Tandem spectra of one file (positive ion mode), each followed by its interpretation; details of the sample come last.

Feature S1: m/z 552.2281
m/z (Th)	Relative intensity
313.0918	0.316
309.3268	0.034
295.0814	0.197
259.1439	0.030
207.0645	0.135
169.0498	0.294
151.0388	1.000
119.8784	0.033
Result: C23H38NO14+; most likely C23H34O14 as [M+NH4]+. No structure assigned. Class: Tannins. (p = 0.98). RT 4.2 min.
Peaks:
313.0918 = C14H17O8+
295.0814 = C14H15O7+
207.0645 = C11H11O4+
169.0498 = C8H9O4+
151.0388 = C8H7O3+

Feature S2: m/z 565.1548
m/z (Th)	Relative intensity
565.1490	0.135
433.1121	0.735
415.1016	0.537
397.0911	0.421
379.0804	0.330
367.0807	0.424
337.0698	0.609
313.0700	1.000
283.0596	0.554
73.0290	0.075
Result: C26H29O14+; most likely C26H28O14 as [M+H]+. No structure assigned. (p = 0.98). RT 4.3 min.
Peaks:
565.1490 = C26H29O14+ (precursor)
433.1121 = C21H21O10+
415.1016 = C21H19O9+
397.0911 = C21H17O8+
367.0807 = C20H15O7+
337.0698 = C19H13O6+
313.0700 = C17H13O6+
283.0596 = C16H11O5+
73.0290 = C3H5O2+
Ranked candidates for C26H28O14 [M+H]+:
O=c1cc(-c2ccc(O)cc2)oc2c(C3OC(CO)C(O)C(O)C3OC3OCC(O)C(O)C3O)c(O)cc(O)c12: 34%
Isovitexin 2''-O-arabinoside, O=c1cc(-c2ccc(O)cc2)oc2cc(O)c(C3OC(CO)C(O)C(O)C3OC3OCC(O)C(O)C3O)c(O)c12: 13%
other: 53%

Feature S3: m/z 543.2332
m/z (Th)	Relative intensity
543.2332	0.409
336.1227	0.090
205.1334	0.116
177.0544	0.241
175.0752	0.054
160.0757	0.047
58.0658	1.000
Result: Composition C28H35N2O9+; not identified further. (p = 0.97). RT 4.3 min.
Peaks:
543.2332 = C28H35N2O9+ (precursor)
336.1227 = C20H18NO4+
205.1334 = C12H17N2O+
177.0544 = C10H9O3+
175.0752 = C11H11O2+
160.0757 = C10H10NO+
58.0658 = C3H8N+

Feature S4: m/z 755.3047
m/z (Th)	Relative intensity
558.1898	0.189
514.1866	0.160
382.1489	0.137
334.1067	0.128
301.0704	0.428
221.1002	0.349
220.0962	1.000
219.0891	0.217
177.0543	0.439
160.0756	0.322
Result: No confident match or formula. RT 4.3 min.

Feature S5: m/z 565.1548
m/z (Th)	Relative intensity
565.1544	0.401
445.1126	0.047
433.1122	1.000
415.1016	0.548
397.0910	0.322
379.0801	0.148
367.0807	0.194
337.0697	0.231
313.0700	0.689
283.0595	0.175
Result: C26H29O14+; most likely C26H28O14 as [M+H]+. No structure assigned. (p = 1.00). RT 4.3 min.
Peaks:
565.1544 = C26H29O14+ (precursor)
445.1126 = C22H21O10+
433.1122 = C21H21O10+
415.1016 = C21H19O9+
397.0910 = C21H17O8+
367.0807 = C20H15O7+
337.0697 = C19H13O6+
313.0700 = C17H13O6+
283.0595 = C16H11O5+
Ranked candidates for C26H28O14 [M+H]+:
O=c1cc(-c2ccc(O)cc2)oc2c(C3OC(CO)C(O)C(O)C3OC3OCC(O)C(O)C3O)c(O)cc(O)c12: 34%
Isovitexin 2''-O-arabinoside, O=c1cc(-c2ccc(O)cc2)oc2cc(O)c(C3OC(CO)C(O)C(O)C3OC3OCC(O)C(O)C3O)c(O)c12: 13%
other: 53%

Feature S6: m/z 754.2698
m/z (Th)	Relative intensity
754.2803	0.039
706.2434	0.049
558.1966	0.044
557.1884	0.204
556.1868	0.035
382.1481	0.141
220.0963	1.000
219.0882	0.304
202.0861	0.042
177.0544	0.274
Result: No annotation. RT 4.3 min.

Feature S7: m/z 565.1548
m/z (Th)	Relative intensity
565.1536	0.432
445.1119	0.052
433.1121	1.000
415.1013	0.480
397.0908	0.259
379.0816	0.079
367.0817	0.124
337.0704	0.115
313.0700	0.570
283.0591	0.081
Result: C26H29O14+; most likely C26H28O14 as [M+H]+. No structure assigned. (p = 1.00). RT 4.3 min.
Peaks:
565.1536 = C26H29O14+ (precursor)
445.1119 = C22H21O10+
433.1121 = C21H21O10+
415.1013 = C21H19O9+
397.0908 = C21H17O8+
367.0817 = C20H15O7+
337.0704 = C19H13O6+
313.0700 = C17H13O6+
283.0591 = C16H11O5+
Ranked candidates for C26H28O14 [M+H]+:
O=c1cc(-c2ccc(O)cc2)oc2c(C3OC(CO)C(O)C(O)C3OC3OCC(O)C(O)C3O)c(O)cc(O)c12: 34%
Isovitexin 2''-O-arabinoside, O=c1cc(-c2ccc(O)cc2)oc2cc(O)c(C3OC(CO)C(O)C(O)C3OC3OCC(O)C(O)C3O)c(O)c12: 13%
other: 53%

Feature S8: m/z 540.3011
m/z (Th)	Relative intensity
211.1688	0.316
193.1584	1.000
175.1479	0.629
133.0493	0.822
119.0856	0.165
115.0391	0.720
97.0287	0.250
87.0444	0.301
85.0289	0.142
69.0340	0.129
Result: C24H46NO12+; most likely C24H42O12 as [M+NH4]+. No structure assigned. (p = 0.97). RT 4.3 min.
Peaks:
211.1688 = C13H23O2+
193.1584 = C13H21O+
175.1479 = C13H19+
133.0493 = C5H9O4+
119.0856 = C9H11+
115.0391 = C5H7O3+
97.0287 = C5H5O2+
87.0444 = C4H7O2+
85.0289 = C4H5O2+
69.0340 = C4H5O+

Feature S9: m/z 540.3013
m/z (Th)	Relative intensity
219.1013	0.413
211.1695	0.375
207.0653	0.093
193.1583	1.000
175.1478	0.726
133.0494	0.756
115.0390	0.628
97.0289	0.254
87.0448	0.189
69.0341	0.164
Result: C24H46NO12+; most likely C24H42O12 as [M+NH4]+. No structure assigned. (p = 0.93). RT 4.4 min.
Peaks:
219.1013 = C13H15O3+
211.1695 = C13H23O2+
207.0653 = C11H11O4+
193.1583 = C13H21O+
175.1478 = C13H19+
133.0494 = C5H9O4+
115.0390 = C5H7O3+
97.0289 = C5H5O2+
87.0448 = C4H7O2+
69.0341 = C4H5O+

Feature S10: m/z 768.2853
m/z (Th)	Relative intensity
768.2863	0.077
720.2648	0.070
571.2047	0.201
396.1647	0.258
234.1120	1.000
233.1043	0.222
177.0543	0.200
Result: No confident match or formula. RT 4.4 min.

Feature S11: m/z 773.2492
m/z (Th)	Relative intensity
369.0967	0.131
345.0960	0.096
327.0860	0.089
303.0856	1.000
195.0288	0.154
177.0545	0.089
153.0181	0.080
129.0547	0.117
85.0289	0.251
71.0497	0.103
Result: C34H45O20+; most likely C34H44O20 as [M+H]+. No structure assigned. Class: Flavonoids. (p = 0.99). RT 4.4 min.
Peaks:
369.0967 = C20H17O7+
345.0960 = C18H17O7+
327.0860 = C18H15O6+
303.0856 = C16H15O6+
195.0288 = C9H7O5+
177.0545 = C10H9O3+
153.0181 = C7H5O4+
129.0547 = C6H9O3+
85.0289 = C4H5O2+
71.0497 = C4H7O+
Ranked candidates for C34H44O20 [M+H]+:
alpha-Glucosyl Hesperidin, COc1ccc(C2CC(=O)c3c(O)cc(OC4OC(COC5OC(C)C(O)C(O)C5O)C(OC5OC(CO)C(O)C(O)C5O)C(O)C4O)cc3O2)cc1O: 8%
COc1ccc(C2CC(=O)c3c(O)cc(OC4OC(COC5OC(CO)C(O)C(O)C5O)C(O)C(O)C4OC4OC(C)C(O)C(O)C4O)cc3O2)cc1O (in silico): 5%
COc1ccc(C2CC(=O)c3c(O)cc(OC4OC(COC5OC(C)C(O)C(O)C5O)C(O)C(O)C4OC4OC(CO)C(O)C(O)C4O)cc3O2)cc1O: 4%
COc1cc(C2CC(=O)c3c(O)cc(OC4OC(CO)C(O)C(O)C4O)cc3O2)ccc1OC1OC(COC2OC(C)C(O)C(O)C2O)C(O)C(O)C1O: 4%
other: 79%

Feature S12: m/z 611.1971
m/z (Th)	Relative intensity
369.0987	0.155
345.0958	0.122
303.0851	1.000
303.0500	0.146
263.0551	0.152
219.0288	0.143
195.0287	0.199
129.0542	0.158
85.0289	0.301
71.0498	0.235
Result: [M+H]+ of C28H34O15: Neohesperidin, COc1ccc(C2CC(=O)c3c(O)cc(OC4OC(CO)C(O)C(O)C4OC4OC(C)C(O)C(O)C4O)cc3O2)cc1O, or an isomer much like it. (p = 0.98). RT 4.4 min.
Peaks:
345.0958 = C18H17O7+
303.0851 = C16H15O6+
303.0500 = C15H11O7+
263.0551 = C13H11O6+
219.0288 = C11H7O5+
195.0287 = C9H7O5+
129.0542 = C6H9O3+
85.0289 = C4H5O2+
71.0498 = C4H7O+
Ranked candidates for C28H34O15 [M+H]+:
Hesperidin, COc1ccc(C2CC(=O)c3c(O)cc(OC4OC(COC5OC(C)C(O)C(O)C5O)C(O)C(O)C4O)cc3O2)cc1O: 30%
Neohesperidin, COc1ccc(C2CC(=O)c3c(O)cc(OC4OC(CO)C(O)C(O)C4OC4OC(C)C(O)C(O)C4O)cc3O2)cc1O: 18%
Clematin, COc1cc(C2CC(=O)c3c(O)cc(OC4OC(COC5OC(C)C(O)C(O)C5O)C(O)C(O)C4O)cc3O2)ccc1O: 4%
other: 48%

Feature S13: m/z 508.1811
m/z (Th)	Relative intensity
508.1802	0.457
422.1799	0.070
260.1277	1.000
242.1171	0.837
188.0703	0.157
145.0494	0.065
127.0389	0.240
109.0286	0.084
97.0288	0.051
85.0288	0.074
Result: Composition C24H30NO11+; not identified further. Class: Quinolines and derivatives. (p = 0.98). RT 4.4 min.
Peaks:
508.1802 = C24H30NO11+ (precursor)
422.1799 = C21H28NO8+ (loss of C3H2O3)
260.1277 = C15H18NO3+
242.1171 = C15H16NO2+
188.0703 = C11H10NO2+
145.0494 = C6H9O4+
127.0389 = C6H7O3+
109.0286 = C6H5O2+
97.0288 = C5H5O2+
85.0288 = C4H5O2+

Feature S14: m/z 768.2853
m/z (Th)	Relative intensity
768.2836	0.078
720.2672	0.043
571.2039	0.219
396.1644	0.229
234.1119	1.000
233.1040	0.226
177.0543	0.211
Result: No confident match or formula. RT 4.4 min.

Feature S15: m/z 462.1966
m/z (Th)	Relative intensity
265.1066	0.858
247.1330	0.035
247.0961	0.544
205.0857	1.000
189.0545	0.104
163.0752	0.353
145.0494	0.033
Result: C20H32NO11+; most likely C20H28O11 as [M+NH4]+. No structure assigned. (p = 0.95). RT 4.4 min.
Peaks:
265.1066 = C14H17O5+
247.0961 = C14H15O4+
205.0857 = C12H13O3+
189.0545 = C11H9O3+
163.0752 = C10H11O2+

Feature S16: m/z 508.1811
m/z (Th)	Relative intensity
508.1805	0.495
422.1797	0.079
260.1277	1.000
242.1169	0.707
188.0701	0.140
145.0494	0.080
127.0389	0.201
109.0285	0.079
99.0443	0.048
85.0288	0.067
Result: Composition C24H30NO11+; not identified further. Class: Quinolines and derivatives. (p = 0.98). RT 4.4 min.
Peaks:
508.1805 = C24H30NO11+ (precursor)
422.1797 = C21H28NO8+ (loss of C3H2O3)
260.1277 = C15H18NO3+
242.1169 = C15H16NO2+
188.0701 = C11H10NO2+
145.0494 = C6H9O4+
127.0389 = C6H7O3+
109.0285 = C6H5O2+
99.0443 = C5H7O2+
85.0288 = C4H5O2+

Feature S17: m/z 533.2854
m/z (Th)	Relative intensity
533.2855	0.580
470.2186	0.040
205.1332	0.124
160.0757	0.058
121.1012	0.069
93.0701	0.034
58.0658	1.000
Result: No confident match or formula. RT 4.4 min.

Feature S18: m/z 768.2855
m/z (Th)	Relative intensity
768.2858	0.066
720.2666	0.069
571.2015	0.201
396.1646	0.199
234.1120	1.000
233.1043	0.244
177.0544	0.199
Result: No annotation. RT 4.4 min.

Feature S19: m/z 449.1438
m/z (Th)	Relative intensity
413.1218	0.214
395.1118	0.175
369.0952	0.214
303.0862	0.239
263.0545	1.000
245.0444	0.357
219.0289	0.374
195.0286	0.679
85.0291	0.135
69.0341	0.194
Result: C22H25O10+; most likely C22H24O10 as [M+H]+. No structure assigned. (p = 0.99). RT 4.5 min.
Peaks:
413.1218 = C22H21O8+ (loss of 2 H2O)
395.1118 = C22H19O7+ (loss of 3 H2O)
369.0952 = C20H17O7+ (loss of C2H8O3)
303.0862 = C16H15O6+
263.0545 = C13H11O6+
245.0444 = C13H9O5+
219.0289 = C11H7O5+
195.0286 = C9H7O5+
85.0291 = C4H5O2+
69.0341 = C4H5O+

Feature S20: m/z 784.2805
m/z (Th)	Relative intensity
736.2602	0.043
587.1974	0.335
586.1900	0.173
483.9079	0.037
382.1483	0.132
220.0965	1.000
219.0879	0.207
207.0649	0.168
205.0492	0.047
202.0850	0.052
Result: Not annotated. RT 4.5 min.

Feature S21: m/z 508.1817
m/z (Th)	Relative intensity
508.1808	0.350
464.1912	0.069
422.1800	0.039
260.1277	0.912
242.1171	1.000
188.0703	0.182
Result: C24H30NO11+; most likely C24H29NO11 as [M+H]+. No structure assigned. (p = 0.96). RT 4.5 min.
Peaks:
508.1808 = C24H30NO11+ (precursor)
464.1912 = C23H30NO9+ (loss of CO2)
260.1277 = C15H18NO3+
242.1171 = C15H16NO2+
188.0703 = C11H10NO2+
Ranked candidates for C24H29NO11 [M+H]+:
COc1c2c(nc3ccccc13)OC(C(C)(C)OC1OC(COC(=O)CC(=O)O)C(O)C(O)C1O)C2 (in silico): 9%
COc1c2c(nc3ccccc13)OC(C)(C)C(OC1OC(COC(=O)CC(=O)O)C(O)C(O)C1O)C2 (in silico): 6%
other: 85%

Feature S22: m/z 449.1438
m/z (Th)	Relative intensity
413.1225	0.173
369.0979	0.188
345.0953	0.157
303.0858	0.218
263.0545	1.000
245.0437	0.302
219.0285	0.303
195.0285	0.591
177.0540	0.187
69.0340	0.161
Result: C22H25O10+; most likely C22H24O10 as [M+H]+. No structure assigned. (p = 0.99). RT 4.5 min.
Peaks:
413.1225 = C22H21O8+ (loss of 2 H2O)
345.0953 = C18H17O7+
303.0858 = C16H15O6+
263.0545 = C13H11O6+
245.0437 = C13H9O5+
219.0285 = C11H7O5+
195.0285 = C9H7O5+
177.0540 = C10H9O3+
69.0340 = C4H5O+

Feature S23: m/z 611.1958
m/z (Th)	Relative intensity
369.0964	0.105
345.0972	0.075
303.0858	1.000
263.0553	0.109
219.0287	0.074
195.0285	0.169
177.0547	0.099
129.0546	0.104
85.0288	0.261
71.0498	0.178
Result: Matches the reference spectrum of Neohesperidin. Formula C28H34O15, ion [M+H]+, structure COc1ccc(C2CC(=O)c3c(O)cc(OC4OC(CO)C(O)C(O)C4OC4OC(C)C(O)C(O)C4O)cc3O2)cc1O. The isomer Hesperidin (COc1ccc(C2CC(=O)c3c(O)cc(OC4OC(COC5OC(C)C(O)C(O)C5O)C(O)C(O)C4O)cc3O2)cc1O) fits about as well. RT 4.5 min.
Peaks:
369.0964 = C20H17O7+
345.0972 = C18H17O7+
303.0858 = C16H15O6+
263.0553 = C13H11O6+
219.0287 = C11H7O5+
195.0285 = C9H7O5+
177.0547 = C10H9O3+
129.0546 = C6H9O3+
85.0288 = C4H5O2+
71.0498 = C4H7O+

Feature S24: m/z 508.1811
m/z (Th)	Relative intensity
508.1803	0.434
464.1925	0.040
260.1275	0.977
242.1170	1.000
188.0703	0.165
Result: Composition C24H30NO11+; not identified further. (p = 0.98). RT 4.5 min.
Peaks:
508.1803 = C24H30NO11+ (precursor)
464.1925 = C23H30NO9+ (loss of CO2)
260.1275 = C15H18NO3+
242.1170 = C15H16NO2+
188.0703 = C11H10NO2+

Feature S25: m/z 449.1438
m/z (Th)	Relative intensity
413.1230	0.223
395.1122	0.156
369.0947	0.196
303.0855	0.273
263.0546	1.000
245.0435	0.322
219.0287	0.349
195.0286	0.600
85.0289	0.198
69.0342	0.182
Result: C22H25O10+; most likely C22H24O10 as [M+H]+. No structure assigned. (p = 0.99). RT 4.5 min.
Peaks:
413.1230 = C22H21O8+ (loss of 2 H2O)
395.1122 = C22H19O7+ (loss of 3 H2O)
303.0855 = C16H15O6+
263.0546 = C13H11O6+
245.0435 = C13H9O5+
219.0287 = C11H7O5+
195.0286 = C9H7O5+
85.0289 = C4H5O2+
69.0342 = C4H5O+

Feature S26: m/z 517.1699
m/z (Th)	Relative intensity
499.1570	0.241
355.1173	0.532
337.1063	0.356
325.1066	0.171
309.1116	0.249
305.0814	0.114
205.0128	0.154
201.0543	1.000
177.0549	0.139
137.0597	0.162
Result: Composition C26H29O11+; not identified further. (p = 1.00). RT 4.5 min.
Peaks:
355.1173 = C20H19O6+
337.1063 = C20H17O5+
325.1066 = C19H17O5+
309.1116 = C19H17O4+
305.0814 = C19H13O4+
201.0543 = C12H9O3+
177.0549 = C10H9O3+
137.0597 = C8H9O2+

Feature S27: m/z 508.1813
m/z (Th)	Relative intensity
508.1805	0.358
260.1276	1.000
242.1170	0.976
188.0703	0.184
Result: Composition C24H30NO11+; not identified further. (p = 0.98). RT 4.5 min.
Peaks:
508.1805 = C24H30NO11+ (precursor)
260.1276 = C15H18NO3+
242.1170 = C15H16NO2+
188.0703 = C11H10NO2+

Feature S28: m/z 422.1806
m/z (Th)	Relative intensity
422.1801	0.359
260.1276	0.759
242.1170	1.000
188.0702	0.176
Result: C21H28NO8+; most likely C21H27NO8 as [M+H]+. No structure assigned. (p = 0.94). RT 4.5 min.
Peaks:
422.1801 = C21H28NO8+ (precursor)
260.1276 = C15H18NO3+
242.1170 = C15H16NO2+
188.0702 = C11H10NO2+

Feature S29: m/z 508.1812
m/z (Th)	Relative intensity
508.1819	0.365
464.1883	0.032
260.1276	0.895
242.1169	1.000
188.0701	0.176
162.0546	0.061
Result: Composition C24H30NO11+; not identified further. Class: Quinolines and derivatives. (p = 0.98). RT 4.5 min.
Peaks:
508.1819 = C24H30NO11+ (precursor)
260.1276 = C15H18NO3+
242.1169 = C15H16NO2+
188.0701 = C11H10NO2+
162.0546 = C9H8NO2+

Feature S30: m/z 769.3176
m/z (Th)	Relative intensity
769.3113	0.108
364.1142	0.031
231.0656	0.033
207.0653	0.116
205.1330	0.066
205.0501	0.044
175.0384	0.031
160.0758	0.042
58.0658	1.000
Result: No confident match or formula. RT 4.5 min.

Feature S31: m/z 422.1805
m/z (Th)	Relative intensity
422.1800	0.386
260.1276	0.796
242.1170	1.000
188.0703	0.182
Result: C21H28NO8+; most likely C21H27NO8 as [M+H]+. No structure assigned. (p = 0.94). RT 4.5 min.
Peaks:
422.1800 = C21H28NO8+ (precursor)
260.1276 = C15H18NO3+
242.1170 = C15H16NO2+
188.0703 = C11H10NO2+

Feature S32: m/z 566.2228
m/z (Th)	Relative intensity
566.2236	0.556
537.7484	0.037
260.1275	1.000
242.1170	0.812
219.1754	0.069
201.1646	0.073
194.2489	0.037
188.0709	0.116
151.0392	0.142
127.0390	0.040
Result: Composition C27H36NO12+; not identified further. (p = 0.93). RT 4.5 min.
Peaks:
566.2236 = C27H36NO12+ (precursor)
260.1275 = C15H18NO3+
242.1170 = C15H16NO2+
201.1646 = C15H21+
188.0709 = C11H10NO2+
151.0392 = C8H7O3+

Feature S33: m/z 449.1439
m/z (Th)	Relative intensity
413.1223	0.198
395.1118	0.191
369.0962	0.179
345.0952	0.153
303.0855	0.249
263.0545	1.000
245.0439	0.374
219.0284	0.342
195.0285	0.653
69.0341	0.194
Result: Composition C22H25O10+; not identified further. (p = 1.00). RT 4.5 min.
Peaks:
413.1223 = C22H21O8+ (loss of 2 H2O)
395.1118 = C22H19O7+ (loss of 3 H2O)
369.0962 = C20H17O7+ (loss of C2H8O3)
303.0855 = C16H15O6+
263.0545 = C13H11O6+
245.0439 = C13H9O5+
219.0284 = C11H7O5+
195.0285 = C9H7O5+
69.0341 = C4H5O+

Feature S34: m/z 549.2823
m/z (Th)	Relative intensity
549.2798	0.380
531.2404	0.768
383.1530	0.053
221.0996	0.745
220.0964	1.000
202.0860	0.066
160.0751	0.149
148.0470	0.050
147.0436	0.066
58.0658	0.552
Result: No annotation. RT 4.5 min.

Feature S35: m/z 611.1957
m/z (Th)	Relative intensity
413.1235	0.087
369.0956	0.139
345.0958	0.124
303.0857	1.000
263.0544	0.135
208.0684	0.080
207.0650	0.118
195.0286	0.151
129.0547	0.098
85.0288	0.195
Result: [M+H]+ of C28H34O15: Neohesperidin, COc1ccc(C2CC(=O)c3c(O)cc(OC4OC(CO)C(O)C(O)C4OC4OC(C)C(O)C(O)C4O)cc3O2)cc1O, or an isomer much like it. (p = 0.97). RT 4.6 min.
Peaks:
413.1235 = C22H21O8+
369.0956 = C20H17O7+
345.0958 = C18H17O7+
303.0857 = C16H15O6+
263.0544 = C13H11O6+
207.0650 = C11H11O4+
195.0286 = C9H7O5+
129.0547 = C6H9O3+
85.0288 = C4H5O2+
Ranked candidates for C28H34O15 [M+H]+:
Hesperidin, COc1ccc(C2CC(=O)c3c(O)cc(OC4OC(COC5OC(C)C(O)C(O)C5O)C(O)C(O)C4O)cc3O2)cc1O: 30%
Neohesperidin, COc1ccc(C2CC(=O)c3c(O)cc(OC4OC(CO)C(O)C(O)C4OC4OC(C)C(O)C(O)C4O)cc3O2)cc1O: 18%
Clematin, COc1cc(C2CC(=O)c3c(O)cc(OC4OC(COC5OC(C)C(O)C(O)C5O)C(O)C(O)C4O)cc3O2)ccc1O: 4%
other: 48%

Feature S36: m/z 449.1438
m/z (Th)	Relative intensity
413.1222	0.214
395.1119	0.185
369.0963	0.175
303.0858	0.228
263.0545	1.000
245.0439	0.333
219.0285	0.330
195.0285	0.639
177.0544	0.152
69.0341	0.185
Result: Composition C22H25O10+; not identified further. (p = 1.00). RT 4.6 min.
Peaks:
413.1222 = C22H21O8+ (loss of 2 H2O)
395.1119 = C22H19O7+ (loss of 3 H2O)
369.0963 = C20H17O7+ (loss of C2H8O3)
303.0858 = C16H15O6+
263.0545 = C13H11O6+
245.0439 = C13H9O5+
219.0285 = C11H7O5+
195.0285 = C9H7O5+
177.0544 = C10H9O3+
69.0341 = C4H5O+

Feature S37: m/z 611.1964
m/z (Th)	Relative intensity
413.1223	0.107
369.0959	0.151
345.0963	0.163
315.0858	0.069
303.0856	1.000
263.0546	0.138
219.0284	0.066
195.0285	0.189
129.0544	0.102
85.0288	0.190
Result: [M+H]+ of C28H34O15: Neohesperidin, COc1ccc(C2CC(=O)c3c(O)cc(OC4OC(CO)C(O)C(O)C4OC4OC(C)C(O)C(O)C4O)cc3O2)cc1O, or an isomer much like it. (p = 0.98). RT 4.6 min.
Peaks:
413.1223 = C22H21O8+
369.0959 = C20H17O7+
345.0963 = C18H17O7+
315.0858 = C17H15O6+
303.0856 = C16H15O6+
263.0546 = C13H11O6+
219.0284 = C11H7O5+
195.0285 = C9H7O5+
129.0544 = C6H9O3+
85.0288 = C4H5O2+
Ranked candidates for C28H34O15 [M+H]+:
Hesperidin, COc1ccc(C2CC(=O)c3c(O)cc(OC4OC(COC5OC(C)C(O)C(O)C5O)C(O)C(O)C4O)cc3O2)cc1O: 30%
Neohesperidin, COc1ccc(C2CC(=O)c3c(O)cc(OC4OC(CO)C(O)C(O)C4OC4OC(C)C(O)C(O)C4O)cc3O2)cc1O: 18%
Clematin, COc1cc(C2CC(=O)c3c(O)cc(OC4OC(COC5OC(C)C(O)C(O)C5O)C(O)C(O)C4O)cc3O2)ccc1O: 4%
other: 48%

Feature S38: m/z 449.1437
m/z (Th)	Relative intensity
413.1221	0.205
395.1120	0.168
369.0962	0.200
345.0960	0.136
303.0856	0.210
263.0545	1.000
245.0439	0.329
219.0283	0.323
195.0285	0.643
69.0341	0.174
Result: Composition C22H25O10+; not identified further. Class: Flavonoids. (p = 0.99). RT 4.6 min.
Peaks:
413.1221 = C22H21O8+ (loss of 2 H2O)
395.1120 = C22H19O7+ (loss of 3 H2O)
369.0962 = C20H17O7+ (loss of C2H8O3)
345.0960 = C18H17O7+
303.0856 = C16H15O6+
263.0545 = C13H11O6+
245.0439 = C13H9O5+
219.0283 = C11H7O5+
195.0285 = C9H7O5+
69.0341 = C4H5O+

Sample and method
Sample origin: Citrus hystrix
Mass spectrometer: Orbitrap Fusion
Setting: botanical garden, adult live plants
Material: stem
Project: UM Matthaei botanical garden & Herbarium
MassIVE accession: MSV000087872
